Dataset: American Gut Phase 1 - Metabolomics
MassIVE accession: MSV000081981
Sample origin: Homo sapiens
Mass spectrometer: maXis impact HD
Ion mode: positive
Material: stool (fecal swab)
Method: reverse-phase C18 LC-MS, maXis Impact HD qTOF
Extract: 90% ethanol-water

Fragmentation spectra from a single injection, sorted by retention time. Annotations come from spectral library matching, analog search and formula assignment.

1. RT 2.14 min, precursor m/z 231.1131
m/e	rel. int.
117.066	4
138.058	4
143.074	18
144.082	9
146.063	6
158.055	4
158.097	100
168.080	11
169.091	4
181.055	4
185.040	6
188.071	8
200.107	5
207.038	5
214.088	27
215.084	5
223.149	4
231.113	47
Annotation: C13H15N2O2+; most likely C13H14N2O2 as [M+H]+. No structure assigned. (p = 0.94).
Peaks:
m/z 231.113 C13H15N2O2+ precursor
m/z 188.071 C11H10NO2+ loss of C2H5N
m/z 168.080 C12H10N+ loss of CH5NO2
m/z 158.097 C11H12N+ loss of C2H3NO2
m/z 117.066 C4H9N2O2+ loss of C9H6
Possible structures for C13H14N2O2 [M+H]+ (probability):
Tetrahydroharman-3-carboxylic acid, CC1NC(C(=O)O)Cc2c1[nH]c1ccccc21 0.35
not listed 0.65

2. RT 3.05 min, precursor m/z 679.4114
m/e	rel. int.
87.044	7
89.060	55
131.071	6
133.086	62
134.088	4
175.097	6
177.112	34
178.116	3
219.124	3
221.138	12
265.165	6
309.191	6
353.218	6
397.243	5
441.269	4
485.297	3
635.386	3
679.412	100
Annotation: The ion is C30H63O16+. (p = 0.98).
Peaks:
m/z 679.412 C30H63O16+ precursor
m/z 635.386 C28H59O15+ loss of C2H4O
m/z 485.297 C22H45O11+ loss of C8H18O5
m/z 441.269 C20H41O10+
m/z 397.243 C18H37O9+
m/z 353.218 C16H33O8+
m/z 309.191 C14H29O7+
m/z 265.165 C12H25O6+
m/z 221.138 C10H21O5+
m/z 177.112 C8H17O4+
m/z 175.097 C8H15O4+
m/z 131.071 C6H11O3+
m/z 89.060 C4H9O2+
m/z 87.044 C4H7O2+

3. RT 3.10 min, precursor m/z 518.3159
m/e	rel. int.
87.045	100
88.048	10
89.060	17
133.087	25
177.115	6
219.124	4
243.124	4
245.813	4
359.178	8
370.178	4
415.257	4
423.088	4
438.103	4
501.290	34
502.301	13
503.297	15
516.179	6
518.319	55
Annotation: C22H48NO12+; most likely C22H44O12 as [M+NH4]+. No structure assigned. (p = 0.93).
Peaks:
m/z 518.319 C22H48NO12+ precursor
m/z 501.290 C22H45O12+ loss of NH3
m/z 89.060 C4H9O2+
m/z 87.045 C4H7O2+
Possible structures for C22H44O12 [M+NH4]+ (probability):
CC(=O)OCCOCCOCCOCCOCCOCCOCCOCCOCCOCCO (in silico) 0.11
COC(=O)CCOCCOCCOCCOCCOCCOCCOCCOCCOCCO 0.08
not listed 0.81

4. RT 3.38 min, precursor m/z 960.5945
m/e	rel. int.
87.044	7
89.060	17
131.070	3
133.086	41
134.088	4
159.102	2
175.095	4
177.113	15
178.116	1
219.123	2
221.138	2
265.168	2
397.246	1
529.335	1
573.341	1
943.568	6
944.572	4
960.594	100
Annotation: The ion is C42H90NO22+. Likely class: Organooxygen compounds. (p = 0.95).
Peaks:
m/z 960.594 C42H90NO22+ precursor
m/z 943.568 C42H87O22+ loss of NH3
m/z 221.138 C10H21O5+
m/z 219.123 C10H19O5+
m/z 177.113 C11H15NO+•
m/z 175.095 C8H15O4+
m/z 159.102 C8H15O3+
m/z 131.070 C6H11O3+
m/z 89.060 C4H9O2+
m/z 87.044 C4H7O2+

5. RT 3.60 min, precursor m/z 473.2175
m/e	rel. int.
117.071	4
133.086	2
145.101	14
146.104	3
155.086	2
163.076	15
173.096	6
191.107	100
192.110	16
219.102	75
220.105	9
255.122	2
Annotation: The ion is C26H33O8+. Likely class: Phenylpropanoic acids. (p = 0.98).
Peaks:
m/z 219.102 C13H15O3+
m/z 191.107 C12H15O2+
m/z 173.096 C12H13O+
m/z 145.101 C11H13+

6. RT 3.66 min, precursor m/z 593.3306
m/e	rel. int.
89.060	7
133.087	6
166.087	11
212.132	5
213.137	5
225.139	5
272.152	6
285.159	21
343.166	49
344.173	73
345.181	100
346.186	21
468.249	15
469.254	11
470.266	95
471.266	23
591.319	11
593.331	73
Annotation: C33H45N4O6+; most likely C33H44N4O6 as [M+H]+. No structure assigned. (p = 0.97).
Peaks:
m/z 593.331 C33H45N4O6+ precursor
m/z 469.254 C26H35N3O5+•
m/z 468.249 C26H34N3O5+ loss of C7H11NO
m/z 345.181 C19H25N2O4+
m/z 285.159 C17H21N2O2+
m/z 225.139 C15H17N2+
m/z 213.137 C14H17N2+
Possible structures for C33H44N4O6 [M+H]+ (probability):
Urobilinogen, CCC1=C(C)C(Cc2[nH]c(Cc3[nH]c(CC4NC(=O)C(C)=C4CC)c(C)c3CCC(=O)O)c(CCC(=O)O)c2C)NC1=O 0.49
CCC1=C(C)C(Cc2[nH]c(Cc3[nH]c(CC4NC(=O)C(CC)=C4C)c(C)c3CCC(=O)O)c(CCC(=O)O)c2C)NC1=O 0.03
CCC=C(C)C(Cc1[nH]c(C=C2N=C(CC3NC(=O)C(C)=C3CC)C(C)=C2CCC(=O)O)c(CCC(=O)O)c1C)NC=O 0.03
not listed 0.45

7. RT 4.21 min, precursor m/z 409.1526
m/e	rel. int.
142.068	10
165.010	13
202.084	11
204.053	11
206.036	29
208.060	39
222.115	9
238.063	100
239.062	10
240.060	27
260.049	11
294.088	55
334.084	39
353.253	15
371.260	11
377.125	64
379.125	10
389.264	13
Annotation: Formula C20H25ClN2O5, ion [M+H]+. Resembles amlodipine (CCOC(=O)C1=C(COCCN)NC(C)=C(C(=O)OC)C1c1ccccc1Cl) but not peak for peak; possibly an isomer. The spectrum does not separate it from CCOC(=O)C1=C(COCCN)N=C(C)C(C(=O)OC)C1c1ccccc1Cl.
Peaks:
m/z 377.125 C19H22ClN2O4+ loss of CH4O
m/z 334.084 C17H17ClNO4+ loss of C3H9NO
m/z 294.088 C15H17ClNO3+ loss of C5H9NO2
m/z 238.063 C12H13ClNO2+ loss of C8H13NO3
m/z 208.060 C10H10NO4+
m/z 206.036 C11H9ClNO+
m/z 165.010 C9H6ClO+

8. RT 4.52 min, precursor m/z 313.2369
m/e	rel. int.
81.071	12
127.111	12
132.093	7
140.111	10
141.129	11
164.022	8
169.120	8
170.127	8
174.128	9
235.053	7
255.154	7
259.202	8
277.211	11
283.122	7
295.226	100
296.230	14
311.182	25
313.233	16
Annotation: The ion is C18H33O4+. (p = 0.96).
Peaks:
m/z 295.226 C18H31O3+ loss of H2O
m/z 127.111 C8H15O+ loss of C10H18O3
m/z 81.071 C6H9+

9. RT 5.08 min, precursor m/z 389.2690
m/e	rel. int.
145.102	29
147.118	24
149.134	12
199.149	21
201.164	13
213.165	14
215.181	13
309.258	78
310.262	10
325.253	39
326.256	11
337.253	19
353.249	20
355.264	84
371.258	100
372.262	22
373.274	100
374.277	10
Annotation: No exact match. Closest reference: methyl (3alpha)-3-hydroxy-12-oxocholan-24-oate, COC(=O)CCC(C)C1CCC2C3CCC4CC(O)CCC4(C)C3CC(=O)C12C ([M+H]+ 405.2999), shifted by -16.0313 (-CH4). Formula C24H36O4, [M+H]+. Treat the relationship as a lead only.
Peaks:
m/z 371.258 C24H35O3+ loss of H2O
m/z 353.249 C24H33O2+ loss of 2 H2O
m/z 309.258 C23H33+ loss of CH4O4
m/z 201.164 C15H21+ loss of C9H16O4
m/z 199.149 C15H19+ loss of C9H18O4
m/z 145.102 C11H13+

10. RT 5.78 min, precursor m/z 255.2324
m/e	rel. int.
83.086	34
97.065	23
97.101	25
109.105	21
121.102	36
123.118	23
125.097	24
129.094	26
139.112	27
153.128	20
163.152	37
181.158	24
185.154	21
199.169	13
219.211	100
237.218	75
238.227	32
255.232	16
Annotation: The ion is C16H31O2+. (p = 1.00).
Peaks:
m/z 255.232 C16H31O2+ precursor
m/z 219.211 C16H27+ loss of 2 H2O
m/z 199.169 C12H23O2+ loss of C4H8
m/z 185.154 C11H21O2+ loss of C5H10
m/z 181.158 C12H21O+ loss of C4H10O
m/z 153.128 C10H17O+ loss of C6H14O
m/z 139.112 C9H15O+ loss of C7H16O
m/z 121.102 C9H13+ loss of C7H18O2
m/z 97.101 C7H13+ loss of C9H18O2
m/z 97.065 C6H9O+ loss of C10H22O
m/z 83.086 C6H11+ loss of C10H20O2

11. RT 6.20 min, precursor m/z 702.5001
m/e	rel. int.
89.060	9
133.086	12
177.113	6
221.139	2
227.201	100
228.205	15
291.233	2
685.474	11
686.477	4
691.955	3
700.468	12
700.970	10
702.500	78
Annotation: C34H72NO13+; most likely C34H68O13 as [M+NH4]+. No structure assigned. (p = 0.93).
Peaks:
m/z 702.500 C34H72NO13+ precursor
m/z 685.474 C34H69O13+ loss of NH3
m/z 227.201 C14H27O2+
m/z 177.113 C8H17O4+
m/z 89.060 C4H9O2+
Possible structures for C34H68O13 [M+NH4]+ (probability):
CCCCCCCCCCCC(=O)OCCOCCOCCOCCOCCOCCOCCOCCOCCOCCOCCO 0.44
not listed 0.56

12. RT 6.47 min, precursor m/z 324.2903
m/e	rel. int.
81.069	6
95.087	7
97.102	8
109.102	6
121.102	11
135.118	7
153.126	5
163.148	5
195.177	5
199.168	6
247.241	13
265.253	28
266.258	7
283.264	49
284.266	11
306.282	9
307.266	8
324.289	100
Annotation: Best ion formula, uncertain: C20H38NO2+. (p = 0.64).
Peaks:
m/z 324.289 C20H38NO2+ precursor
m/z 283.264 C18H35O2+ loss of C2H3N
m/z 265.253 C18H33O+ loss of C2H5NO
m/z 247.241 C18H31+ loss of C2H7NO2
m/z 199.168 C12H23O2+ loss of C8H15N
m/z 163.148 C12H19+ loss of C8H19NO2
m/z 153.126 C10H17O+ loss of C10H21NO
m/z 121.102 C9H13+
m/z 109.102 C8H13+
m/z 97.102 C7H13+
m/z 81.069 C6H9+

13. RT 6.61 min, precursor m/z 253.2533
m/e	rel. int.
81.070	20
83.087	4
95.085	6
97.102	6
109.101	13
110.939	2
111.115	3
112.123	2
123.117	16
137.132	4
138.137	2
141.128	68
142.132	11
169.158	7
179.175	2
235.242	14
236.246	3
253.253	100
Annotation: The ion is C17H33O+. (p = 1.00).
Peaks:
m/z 253.253 C17H33O+ precursor
m/z 235.242 C17H31+ loss of H2O
m/z 169.158 C11H21O+ loss of C6H12
m/z 141.128 C9H17O+ loss of C8H16
m/z 137.132 C10H17+ loss of C7H16O
m/z 123.117 C9H15+ loss of C8H18O
m/z 109.101 C8H13+ loss of C9H20O
m/z 97.102 C7H13+ loss of C10H20O
m/z 95.085 C7H11+ loss of C10H22O
m/z 81.070 C6H9+ loss of C11H24O

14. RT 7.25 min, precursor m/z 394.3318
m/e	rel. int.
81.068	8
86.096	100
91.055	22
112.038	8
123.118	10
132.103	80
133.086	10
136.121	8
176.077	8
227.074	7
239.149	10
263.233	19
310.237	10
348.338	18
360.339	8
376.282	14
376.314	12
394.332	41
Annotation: C24H44NO3+; most likely C24H43NO3 as [M+H]+. No structure assigned. (p = 0.95).
Peaks:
m/z 394.332 C24H44NO3+ precursor
m/z 310.237 C18H32NO3+ loss of C6H12
m/z 132.103 C6H14NO2+
m/z 112.038 C5H6NO2+
m/z 91.055 C7H7+
m/z 86.096 C5H12N+

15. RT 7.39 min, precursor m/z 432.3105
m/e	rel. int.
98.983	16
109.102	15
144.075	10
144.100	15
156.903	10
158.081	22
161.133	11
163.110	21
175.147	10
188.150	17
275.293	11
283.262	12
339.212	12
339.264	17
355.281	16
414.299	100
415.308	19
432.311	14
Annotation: The ion is C26H42NO4+. (p = 0.98).
Peaks:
m/z 432.311 C26H42NO4+ precursor
m/z 415.308 C26H41NO3+•
m/z 414.299 C26H40NO3+ loss of H2O
m/z 283.262 C18H35O2+ loss of C8H7NO2
m/z 175.147 C13H19+
m/z 158.081 C7H12NO3+

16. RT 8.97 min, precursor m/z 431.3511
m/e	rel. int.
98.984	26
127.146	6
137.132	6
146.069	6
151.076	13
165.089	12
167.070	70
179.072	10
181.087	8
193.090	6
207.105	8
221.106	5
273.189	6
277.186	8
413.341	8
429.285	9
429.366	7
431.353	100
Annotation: The ion is C28H47O3+. (p = 0.95).
Peaks:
m/z 431.353 C28H47O3+ precursor
m/z 413.341 C28H45O2+ loss of H2O
m/z 167.070 C9H11O3+
m/z 151.076 C9H11O2+
m/z 137.132 C10H17+
